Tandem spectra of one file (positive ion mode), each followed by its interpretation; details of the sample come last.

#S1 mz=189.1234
86.0958:29[C5H12N+] 132.1009:21[C6H14NO2+ (loss of C2H3NO)] 143.1173:100[C7H15N2O+ (loss of CH2O2)] 149.0477:5 171.9503:8 189.1227:27[C8H17N2O3+ precursor]
What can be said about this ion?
C8H17N2O3+; most likely C8H16N2O3 as [M+H]+. No structure assigned. Class: Carboxylic acids and derivatives. (p = 0.92). RT = 0.9 min.
Chance of each structure for C8H16N2O3 [M+H]+: Gly-Ile, CCC(C)C(NC(=O)CN)C(=O)O: 0.42; Gly-Leu, CC(C)CC(NC(=O)CN)C(=O)O: 0.15; other: 0.43

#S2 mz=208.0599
84.0798:3 109.0650:3 123.0383:4 125.9866:4 126.0527:3 129.1013:3 134.0575:7 144.0451:10[C9H6NO+ (loss of CH2O2 + H2O)] 162.0543:100[C9H8NO2+ (loss of CH2O2)] 163.0586:15 190.0495:49[C10H8NO3+ (loss of H2O)] 191.1438:6 193.1250:4 208.0597:32[C10H10NO4+ precursor]
Best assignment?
C10H10NO4+; most likely C10H9NO4 as [M+H]+. No structure assigned. (p = 0.95). RT = 2.0 min.
Chance of each structure for C10H9NO4 [M+H]+: 2-(6-hydroxy-2-oxo-1,3-dihydroindol-3-yl)acetic acid, O=C(O)CC1C(=O)Nc2cc(O)ccc21: 0.08; 2-(7-hydroxy-2-oxo-1,3-dihydroindol-3-yl)acetic acid, O=C(O)CC1C(=O)Nc2c(O)cccc21: 0.07; 2-(5-hydroxy-2-oxo-1,3-dihydroindol-3-yl)acetic acid, O=C(O)CC1C(=O)Nc2ccc(O)cc21 (in silico): 0.05; other: 0.80

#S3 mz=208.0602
84.0817:2 116.0311:1 116.0491:5[C8H6N+ (loss of C2H4O4)] 129.1019:2 134.0654:3 136.0759:2 144.0425:6 148.0415:3 162.0204:2 162.0551:100[C9H8NO2+ (loss of CH2O2)] 163.0583:7 177.1172:2 190.0485:29[C10H8NO3+ (loss of H2O)] 208.0596:20[C10H10NO4+ precursor]
Best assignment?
C10H10NO4+; most likely C10H9NO4 as [M+H]+. No structure assigned. (p = 0.97). RT = 2.1 min.
Chance of each structure for C10H9NO4 [M+H]+: 2-(6-hydroxy-2-oxo-1,3-dihydroindol-3-yl)acetic acid, O=C(O)CC1C(=O)Nc2cc(O)ccc21: 0.08; 2-(7-hydroxy-2-oxo-1,3-dihydroindol-3-yl)acetic acid, O=C(O)CC1C(=O)Nc2c(O)cccc21: 0.07; 2-(5-hydroxy-2-oxo-1,3-dihydroindol-3-yl)acetic acid, O=C(O)CC1C(=O)Nc2ccc(O)cc21 (in silico): 0.05; other: 0.80

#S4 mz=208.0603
84.0770:2 116.0480:7 134.0600:3 144.0438:4 148.0394:6[C8H6NO2+ (loss of C2H4O2)] 162.0543:100[C9H8NO2+ (loss of CH2O2)] 162.2039:2 163.0578:8 163.1027:2 190.0095:2 190.0501:30[C10H8NO3+ (loss of H2O)] 191.0361:2 200.1275:2 208.0604:19[C10H10NO4+ precursor]
What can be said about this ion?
C10H10NO4+; most likely C10H9NO4 as [M+H]+. No structure assigned. (p = 0.96). RT = 2.1 min.
Chance of each structure for C10H9NO4 [M+H]+: 2-(6-hydroxy-2-oxo-1,3-dihydroindol-3-yl)acetic acid, O=C(O)CC1C(=O)Nc2cc(O)ccc21: 0.08; 2-(7-hydroxy-2-oxo-1,3-dihydroindol-3-yl)acetic acid, O=C(O)CC1C(=O)Nc2c(O)cccc21: 0.07; 2-(5-hydroxy-2-oxo-1,3-dihydroindol-3-yl)acetic acid, O=C(O)CC1C(=O)Nc2ccc(O)cc21 (in silico): 0.05; other: 0.80

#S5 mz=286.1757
75.0516:6 86.0967:5[C5H12N+] 87.0589:5 89.0645:6 116.0704:100[C5H10NO2+] 117.0805:6 129.1020:8[C6H13N2O+] 143.1163:33 155.0647:8 165.1231:6[C6H17N2O3+] 171.1118:9[C8H15N2O2+] 183.1176:5 208.1198:5 213.0779:6
What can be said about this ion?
C13H24N3O4+; most likely C13H23N3O4 as [M+H]+. No structure assigned. Class: Carboxylic acids and derivatives. (p = 0.93). RT = 2.2 min.
Chance of each structure for C13H23N3O4 [M+H]+: Val-Ala-Pro, CC(NC(=O)C(N)C(C)C)C(=O)N1CCCC1C(=O)O: 0.14; Gly-Leu-Pro, CC(C)CC(NC(=O)CN)C(=O)N1CCCC1C(=O)O: 0.13; Gly-Ile-Pro, CCC(C)C(NC(=O)CN)C(=O)N1CCCC1C(=O)O: 0.10; CC(C)CC(N)C(=O)NCC(=O)N1CCCC1C(=O)O: 0.09; Ala-Val-Pro, CC(N)C(=O)NC(C(=O)N1CCCC1C(=O)O)C(C)C: 0.07; other: 0.47

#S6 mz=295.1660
84.0800:10[C5H10N+] 86.0982:8 87.1006:6 116.0659:8 119.0499:13[C8H7O+] 136.0749:100[C8H10NO+] 158.9327:7 159.0942:6 182.0757:7 204.0785:6 208.1132:6 223.2559:7 238.9791:6 295.1656:19[C15H23N2O4+ precursor]
Identity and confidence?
C15H23N2O4+; most likely C15H22N2O4 as [M+H]+. No structure assigned. Class: Carboxylic acids and derivatives. (p = 0.94). RT = 2.3 min.
Chance of each structure for C15H22N2O4 [M+H]+: H-Tyr-Ile-OH, CCC(C)C(NC(=O)C(N)Cc1ccc(O)cc1)C(=O)O: 0.05; H-Tyr-Leu-OH, CC(C)CC(NC(=O)C(N)Cc1ccc(O)cc1)C(=O)O: 0.04; H-Leu-Tyr-OH, CC(C)CC(N)C(=O)NC(Cc1ccc(O)cc1)C(=O)O: 0.03; other: 0.88

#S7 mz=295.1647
84.0791:8 86.0965:52[C5H12N+] 87.1018:5 102.0656:6 120.0804:7[C8H10N+] 121.0651:5[C8H9O+] 130.0875:8 136.0757:100[C8H10NO+] 137.0798:12 177.1120:6 182.1286:12 249.1574:11 280.9936:6 295.1689:23
Identity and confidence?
C15H23N2O4+; most likely C15H22N2O4 as [M+H]+. No structure assigned. Class: Carboxylic acids and derivatives. (p = 0.97). RT = 2.3 min.
Chance of each structure for C15H22N2O4 [M+H]+: H-Leu-Tyr-OH, CC(C)CC(N)C(=O)NC(Cc1ccc(O)cc1)C(=O)O: 0.07; H-Tyr-Leu-OH, CC(C)CC(NC(=O)C(N)Cc1ccc(O)cc1)C(=O)O: 0.06; H-Tyr-Ile-OH, CCC(C)C(NC(=O)C(N)Cc1ccc(O)cc1)C(=O)O: 0.05; other: 0.82

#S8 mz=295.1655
86.0959:36[C5H12N+] 116.0692:7 135.0578:7 136.0745:100[C8H10NO+] 137.0729:7 148.0728:6 182.0798:7[C9H12NO3+] 206.1163:7[C12H16NO2+ (loss of C3H7NO2)] 227.9683:7 250.1585:7 269.1121:7 269.1549:9 278.1415:7 295.1647:56[C15H23N2O4+ precursor]
Annotation?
C15H23N2O4+; most likely C15H22N2O4 as [M+H]+. No structure assigned. Class: Carboxylic acids and derivatives. (p = 0.95). RT = 2.3 min.
Chance of each structure for C15H22N2O4 [M+H]+: H-Tyr-Leu-OH, CC(C)CC(NC(=O)C(N)Cc1ccc(O)cc1)C(=O)O: 0.20; H-Leu-Tyr-OH, CC(C)CC(N)C(=O)NC(Cc1ccc(O)cc1)C(=O)O: 0.11; CCCCC(NC(=O)C(N)Cc1ccc(O)cc1)C(=O)O: 0.09; H-Tyr-Ile-OH, CCC(C)C(NC(=O)C(N)Cc1ccc(O)cc1)C(=O)O: 0.07; other: 0.53

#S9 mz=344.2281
89.0595:43[C4H9O2+ (piece *CCOCCO)] 90.0630:1 133.0857:36[C6H13O3+ (piece *CCOCCOCCO)] 134.0899:2 177.1121:12[C8H17O4+ (piece *CCOCCOCCOCCO)] 178.1183:1 221.1393:3 239.1468:3 265.1653:1 283.1737:2 327.2011:100[C14H31O8+ (loss of NH3)] 328.2032:14 329.2060:2 344.2290:6[C14H34NO8+ precursor]
What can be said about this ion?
C14H30O8, seen as [M+NH4]+; assigned to heptaethylene glycol, OCCOCCOCCOCCOCCOCCOCCO. Class: Organooxygen compounds. (p = 0.97). RT = 2.3 min.
Chance of each structure for C14H30O8 [M+NH4]+: heptaethylene glycol, OCCOCCOCCOCCOCCOCCOCCO: 0.97; other: 0.03

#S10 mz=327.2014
86.0960:3 87.0428:2 89.0595:100[C4H9O2+ (piece *CCOCCO)] 90.0636:6 116.0713:3 120.0818:2 133.0855:88[C6H13O3+ (piece *CCOCCOCCO)] 134.0893:3 177.1115:43[C8H17O4+ (piece *CCOCCOCCOCCO)] 178.1133:6 221.1409:5 239.1497:6[C10H23O6+ (piece *OCCOCCOCCOCCOCCO)] 283.1765:9 327.2016:95[C14H31O8+ precursor]
What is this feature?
C14H30O8, seen as [M+H]+; assigned to heptaethylene glycol, OCCOCCOCCOCCOCCOCCOCCO. Class: Organooxygen compounds. (p = 0.96). RT = 2.3 min.
Chance of each structure for C14H30O8 [M+H]+: heptaethylene glycol, OCCOCCOCCOCCOCCOCCOCCO: 0.96; other: 0.04

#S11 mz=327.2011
87.0438:3 89.0595:96[C4H9O2+] 90.0626:4 107.0693:2 131.0703:2 133.0855:100[C6H13O3+] 134.0895:5 177.1122:39[C8H17O4+] 178.1152:3 221.1386:7[C10H21O5+] 239.1495:6[C10H23O6+ (loss of C4H8O2)] 283.1745:6[C12H27O7+ (loss of C2H4O)] 309.1948:2 327.2010:100[C14H31O8+ precursor]
Annotation?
Composition C14H31O8+; not identified further. Class: Organooxygen compounds. (p = 1.00). RT = 2.4 min

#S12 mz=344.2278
89.0596:37[C4H9O2+ (piece *CCOCCO)] 90.0630:1 133.0855:35[C6H13O3+ (piece *CCOCCOCCO)] 134.0888:2 177.1112:16[C8H17O4+ (piece *CCOCCOCCOCCO)] 178.1150:1 195.1215:1 221.1380:4 239.1484:3 283.1733:4 327.2008:100[C14H31O8+ (loss of NH3)] 328.2040:15 329.2057:2 344.2262:7[C14H34NO8+ precursor]
Best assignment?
C14H30O8, seen as [M+NH4]+; assigned to heptaethylene glycol, OCCOCCOCCOCCOCCOCCOCCO. Class: Organooxygen compounds. (p = 0.97). RT = 2.4 min.
Chance of each structure for C14H30O8 [M+NH4]+: heptaethylene glycol, OCCOCCOCCOCCOCCOCCOCCO: 0.97; other: 0.03

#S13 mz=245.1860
84.0794:3 86.0962:100[C5H12N+] 87.0989:3 102.0933:3 110.0703:3 130.0846:3 132.1019:6[C6H14NO2+] 174.0297:3 177.0711:3 198.0939:2 199.1791:12[C11H23N2O+ (loss of CH2O2)] 227.1761:4[C12H23N2O2+ (loss of H2O)] 236.0266:3 245.1865:38[C12H25N2O3+ precursor]
What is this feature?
C12H24N2O3, seen as [M+H]+. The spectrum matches Leucylleucine, CC(C)CC(N)C(=O)NC(CC(C)C)C(=O)O (MSI level 2). Could also be H-Leu-Ile-OH (CCC(C)C(NC(=O)C(N)CC(C)C)C(=O)O). Belongs to Organic acids and derivatives / Carboxylic acids and derivatives. RT = 2.4 min

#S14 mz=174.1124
86.0969:50[C5H12N+ (loss of C3H4O3)] 87.1007:3 115.0800:1 127.8818:1 128.1062:100[C7H14NO+ (loss of CH2O2)] 129.1093:1 132.1019:34[C6H14NO2+ (loss of C2H2O)] 133.1038:1 139.0758:1 146.0658:1 150.0126:2 155.1472:2 156.1005:6 174.1124:7[C8H16NO3+ precursor]
Which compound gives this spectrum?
Level 2: N-acetyl-l-leucine | C8H15NO3 | [M+H]+ | CC(=O)NC(CC(C)C)C(=O)O Could also be N-Acetyl-D-allo-isoleucine (CCC(C)C(NC(C)=O)C(=O)O). Compound class: Carboxylic acids and derivatives. RT = 2.4 min

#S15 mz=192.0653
107.9618:3 109.1044:2 110.0678:2 118.0665:2 120.0797:2 128.0007:3 128.0474:12 132.0434:5[C8H6NO+ (loss of C2H4O2)] 146.0592:100[C9H8NO+ (loss of CH2O2)] 147.0656:5 149.0123:2 174.0548:29[C10H8NO2+ (loss of H2O)] 174.0917:4 192.0638:15[C10H10NO3+ precursor]
What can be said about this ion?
C10H10NO3+; most likely C10H9NO3 as [M+H]+. No structure assigned. (p = 0.79). RT = 2.4 min

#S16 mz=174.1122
86.0967:90[C5H12N+ (loss of C3H4O3)] 87.0459:2 87.1030:8 113.0939:2 125.9575:2 128.0332:3 128.1062:100[C7H14NO+ (loss of CH2O2)] 132.1015:78[C6H14NO2+ (loss of C2H2O)] 133.1055:5 140.0792:3 146.0655:4 150.0164:8 156.0999:7 174.1110:13[C8H16NO3+ precursor]
Best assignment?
[M+H]+, C8H15NO3, CC(=O)NC(CC(C)C)C(=O)O, N-acetyl-l-leucine [level 2] Isomers are not excluded. (Carboxylic acids and derivatives). RT = 2.5 min

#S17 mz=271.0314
92.0499:12[C6H6N+ (piece *c1ccc(N)cc1)] 93.0535:1 108.0436:16[C6H6NO+] 110.0602:1 116.0268:7[C3H6N3S+] 156.0108:100[C6H6NO2S+ (piece *S(=O)(=O)c1ccc(N)cc1)] 157.0144:8 158.0069:1 271.0319:52[C9H11N4O2S2+ precursor]
Annotation?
Level 2: sulfamethizole | C9H10N4O2S2 | [M+H]+ | Cc1nnc(NS(=O)(=O)c2ccc(N)cc2)s1. Compound class: Benzene and substituted derivatives. RT = 2.5 min

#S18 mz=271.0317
92.0491:12[C6H6N+ (piece *c1ccc(N)cc1)] 93.0508:1 108.0444:18[C6H6NO+] 109.0476:2 110.0607:2 116.0282:6[C3H6N3S+] 120.0549:1 156.0109:100[C6H6NO2S+ (piece *S(=O)(=O)c1ccc(N)cc1)] 157.0136:6 158.0058:2 177.9750:1 271.0316:51[C9H11N4O2S2+ precursor]
What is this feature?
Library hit: sulfamethizole; C9H10N4O2S2; [M+H]+; Cc1nnc(NS(=O)(=O)c2ccc(N)cc2)s1. Isomers are not excluded. (Benzenoids > Benzene and substituted derivatives). RT = 2.5 min

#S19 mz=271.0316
92.0494:11[C6H6N+ (piece *c1ccc(N)cc1)] 108.0439:15[C6H6NO+] 109.0467:1 110.0614:1 116.0284:4[C3H6N3S+] 156.0109:100[C6H6NO2S+ (piece *S(=O)(=O)c1ccc(N)cc1)] 157.0142:6 158.0098:2[C6H8NS2+] 271.0315:54[C9H11N4O2S2+ precursor]
Best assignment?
sulfamethizole, C9H10N4O2S2, [M+H]+, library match (level 2). SMILES c1(C)nnc(NS(=O)(=O)c2ccc(N)cc2)s1. (Benzenoids / Benzene and substituted derivatives). RT = 2.5 min

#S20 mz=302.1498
86.0972:9 116.0708:12 130.0632:14 132.0803:26[C9H10N+] 142.0668:6 144.0828:21 159.0912:78[C10H11N2+] 160.0952:16 170.0579:18 171.0787:10 257.1305:6 285.1234:100[C16H17N2O3+ (loss of NH3)] 286.1225:18 302.1490:62[C16H20N3O3+ precursor]
Which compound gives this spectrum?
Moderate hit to trp-pro, NC(Cc1c[nH]c2ccccc12)C(=O)N1CCCC1C(=O)O; C16H19N3O3 as [M+H]+. The formula is firmer than the structure. Belongs to Organic acids and derivatives > Carboxylic acids and derivatives. RT = 2.6 min

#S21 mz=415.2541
87.0446:5[C4H7O2+] 89.0595:69[C4H9O2+ (piece *CCOCCO)] 131.0704:3[C6H11O3+] 133.0857:100[C6H13O3+ (piece *CCOCCOCCO)] 134.0890:7 175.0983:3 177.1120:53[C8H17O4+ (piece *CCOCCOCCOCCO)] 178.1136:3 221.1379:14[C10H21O5+ (piece *CCOCCOCCOCCOCCO)] 265.1667:7 283.1757:3[C12H27O7+ (piece *OCCOCCOCCOCCOCCOCCO)] 327.1997:7[C14H31O8+ (piece *OCCOCCOCCOCCOCCOCCOCCO)] 371.2294:8 415.2531:100[C18H39O10+ precursor]
What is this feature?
Putatively Nonaethylene glycol (C18H38O10, [M+H]+): OCCOCCOCCOCCOCCOCCOCCOCCOCCO. Class: Organooxygen compounds. RT = 2.6 min

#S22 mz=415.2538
87.0438:3[C4H7O2+] 89.0595:89[C4H9O2+ (piece *CCOCCO)] 131.0699:3[C6H11O3+] 133.0855:98[C6H13O3+ (piece *CCOCCOCCO)] 134.0889:6 177.1118:51[C8H17O4+ (piece *CCOCCOCCOCCO)] 178.1146:4 221.1385:14[C10H21O5+ (piece *CCOCCOCCOCCOCCO)] 265.1643:6[C12H25O6+ (piece *CCOCCOCCOCCOCCOCCO)] 283.1751:4[C12H27O7+ (piece *OCCOCCOCCOCCOCCOCCO)] 309.1906:3[C14H29O7+ (piece *CCOCCOCCOCCOCCOCCOCCO)] 327.2009:5[C14H31O8+ (piece *OCCOCCOCCOCCOCCOCCOCCO)] 371.2267:7[C16H35O9+ (loss of C2H4O)] 415.2534:100[C18H39O10+ precursor]
Best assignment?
Putatively Nonaethylene glycol (C18H38O10, [M+H]+): OCCOCCOCCOCCOCCOCCOCCOCCOCCO Regioisomers cannot be ruled out by MS2. Belongs to Organooxygen compounds. RT = 2.6 min

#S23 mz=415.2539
87.0442:4[C4H7O2+] 89.0595:88[C4H9O2+ (piece *CCOCCO)] 107.0701:3[C4H11O3+ (piece *OCCOCCO)] 133.0854:93[C6H13O3+ (piece *CCOCCOCCO)] 134.0887:6 177.1116:55[C8H17O4+ (piece *CCOCCOCCOCCO)] 178.1158:4 221.1375:15[C10H21O5+ (piece *CCOCCOCCOCCOCCO)] 239.1479:3[C10H23O6+ (piece *OCCOCCOCCOCCOCCO)] 265.1652:6[C12H25O6+ (piece *CCOCCOCCOCCOCCOCCO)] 283.1737:4[C12H27O7+ (piece *OCCOCCOCCOCCOCCOCCO)] 327.2007:5[C14H31O8+ (piece *OCCOCCOCCOCCOCCOCCOCCO)] 371.2257:8[C16H35O9+ (loss of C2H4O)] 415.2533:100[C18H39O10+ precursor]
Identity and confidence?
Nonaethylene glycol, C18H38O10, [M+H]+, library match (level 2). SMILES OCCOCCOCCOCCOCCOCCOCCOCCOCCO. (Organic oxygen compounds / Organooxygen compounds). RT = 2.6 min

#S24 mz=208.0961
86.0892:4 91.0519:3 103.0574:4 120.0804:100[C8H10N+ phenylalanine immonium] 121.0833:8 123.0788:3 132.0532:3 162.0542:3 162.0918:26[C10H12NO+ (loss of CH2O2)] 163.0882:2 166.0863:68[C9H12NO2+ (loss of C2H2O)] 167.0876:2 190.0834:12 208.0969:18[C11H14NO3+ precursor]
What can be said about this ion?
[M+H]+, C11H13NO3, CC(=O)NC(Cc1ccccc1)C(=O)O, N-acetylphenylalanine [level 2] No standard was run, so an isomer is possible. Compound class: Organic acids and derivatives / Carboxylic acids and derivatives. RT = 2.7 min

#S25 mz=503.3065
87.0445:6[C4H7O2+] 89.0596:72[C4H9O2+ (piece *CCOCCO)] 131.0699:6[C6H11O3+] 133.0856:97[C6H13O3+ (piece *CCOCCOCCO)] 134.0894:6 177.1120:59[C8H17O4+ (piece *CCOCCOCCOCCO)] 178.1151:6 221.1379:20[C10H21O5+ (piece *CCOCCOCCOCCOCCO)] 265.1643:9[C12H25O6+ (piece *CCOCCOCCOCCOCCOCCO)] 283.1737:4[C12H27O7+ (piece *OCCOCCOCCOCCOCCOCCO)] 309.1910:5 415.2529:5 459.2801:8 503.3061:100[C22H47O12+ precursor]
Which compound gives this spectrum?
undecaethylene glycol, C22H46O12, [M+H]+, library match (level 2). SMILES OCCOCCOCCOCCOCCOCCOCCOCCOCCOCCOCCO Regioisomers cannot be ruled out by MS2. Belongs to Organic oxygen compounds / Organooxygen compounds. RT = 2.8 min

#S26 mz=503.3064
87.0439:5[C4H7O2+] 89.0596:72[C4H9O2+ (piece *CCOCCO)] 131.0697:5[C6H11O3+] 133.0855:97[C6H13O3+ (piece *CCOCCOCCO)] 134.0894:6 175.0961:5[C8H15O4+] 177.1116:61[C8H17O4+ (piece *CCOCCOCCOCCO)] 178.1157:6 221.1377:20[C10H21O5+ (piece *CCOCCOCCOCCOCCO)] 265.1642:9[C12H25O6+ (piece *CCOCCOCCOCCOCCOCCO)] 309.1902:7 415.2530:5 459.2793:6 503.3062:100[C22H47O12+ precursor]
Annotation?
[M+H]+ of undecaethylene glycol (C22H46O12); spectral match. C(COCCOCCOCCOCCOCCOCCOCCO)OCCOCCOCCO Stereochemistry is not determined. Class: Organooxygen compounds. RT = 2.8 min

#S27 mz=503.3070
87.0438:5[C4H7O2+] 89.0594:68[C4H9O2+ (piece *CCOCCO)] 131.0701:4[C6H11O3+] 133.0857:100[C6H13O3+ (piece *CCOCCOCCO)] 134.0890:5 175.0965:5[C8H15O4+] 177.1118:59[C8H17O4+ (piece *CCOCCOCCOCCO)] 178.1151:6 221.1379:18[C10H21O5+ (piece *CCOCCOCCOCCOCCO)] 265.1642:9[C12H25O6+ (piece *CCOCCOCCOCCOCCOCCO)] 283.1747:4[C12H27O7+ (piece *OCCOCCOCCOCCOCCOCCO)] 309.1901:5 459.2805:7[C20H43O11+ (loss of C2H4O)] 503.3067:96[C22H47O12+ precursor]
What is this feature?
Putatively undecaethylene glycol (C22H46O12, [M+H]+): OCCOCCOCCOCCOCCOCCOCCOCCOCCOCCOCCO. Belongs to Organic oxygen compounds / Organooxygen compounds. RT = 2.8 min

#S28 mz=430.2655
87.0435:100[C4H7O2+] 88.0479:5 89.0574:14 131.0710:5[C6H11O3+] 133.0850:17[C6H13O3+] 143.1161:4 175.0996:4 177.1115:21[C8H17O4+] 219.1240:9 221.1390:6[C10H21O5+] 413.2387:95[C18H37O10+ (loss of NH3)] 414.2443:24 428.7209:3 430.2657:57[C18H40NO10+ precursor]
Best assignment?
C18H40NO10+; most likely C18H36O10 as [M+NH4]+. No structure assigned. (p = 0.97). RT = 2.9 min.
Chance of each structure for C18H36O10 [M+NH4]+: CC(=O)OCCOCCOCCOCCOCCOCCOCCOCCO (in silico): 0.20; other: 0.80

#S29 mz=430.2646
87.0441:100[C4H7O2+] 88.0468:11 89.0593:32[C4H9O2+] 103.0389:4[C4H7O3+] 133.0863:20[C6H13O3+] 175.0951:5[C8H15O4+] 219.1187:7 221.1375:7[C10H21O5+] 263.1451:4 315.1135:4 413.2369:69[C18H37O10+ (loss of NH3)] 414.2392:11 428.2369:5 430.2650:43[C18H40NO10+ precursor]
What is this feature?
C18H40NO10+; most likely C18H36O10 as [M+NH4]+. No structure assigned. (p = 0.97). RT = 2.9 min.
Chance of each structure for C18H36O10 [M+NH4]+: CC(=O)OCCOCCOCCOCCOCCOCCOCCOCCO (in silico): 0.20; other: 0.80

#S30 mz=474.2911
87.0441:100[C4H7O2+] 88.0488:5 89.0600:16[C4H9O2+] 130.1389:3 133.0855:18[C6H13O3+] 177.1122:3 219.1195:12 263.1464:7 388.4772:3 457.2200:4 457.2654:83[C20H41O11+ (loss of NH3)] 458.2701:16 459.2774:7 474.2891:76[C20H44NO11+ precursor]
Annotation?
C20H44NO11+; most likely C20H40O11 as [M+NH4]+. No structure assigned. Class: Organooxygen compounds. (p = 0.96). RT = 3.0 min.
Chance of each structure for C20H40O11 [M+NH4]+: CC(=O)OCCOCCOCCOCCOCCOCCOCCOCCOCCO (in silico): 0.20; other: 0.80

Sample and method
Sample origin: Homo sapiens
Instrument: maXis impact HD
Preparation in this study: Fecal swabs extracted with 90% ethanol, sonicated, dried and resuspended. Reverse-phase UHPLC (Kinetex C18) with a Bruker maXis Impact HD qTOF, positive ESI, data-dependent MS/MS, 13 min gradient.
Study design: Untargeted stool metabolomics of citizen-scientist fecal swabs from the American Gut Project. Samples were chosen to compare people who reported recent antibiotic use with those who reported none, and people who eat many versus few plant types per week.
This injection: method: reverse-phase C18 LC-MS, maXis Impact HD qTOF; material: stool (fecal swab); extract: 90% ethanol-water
Study: American Gut Phase 1 - Metabolomics
Keywords: human, stool, fecal, metabolome
Accession: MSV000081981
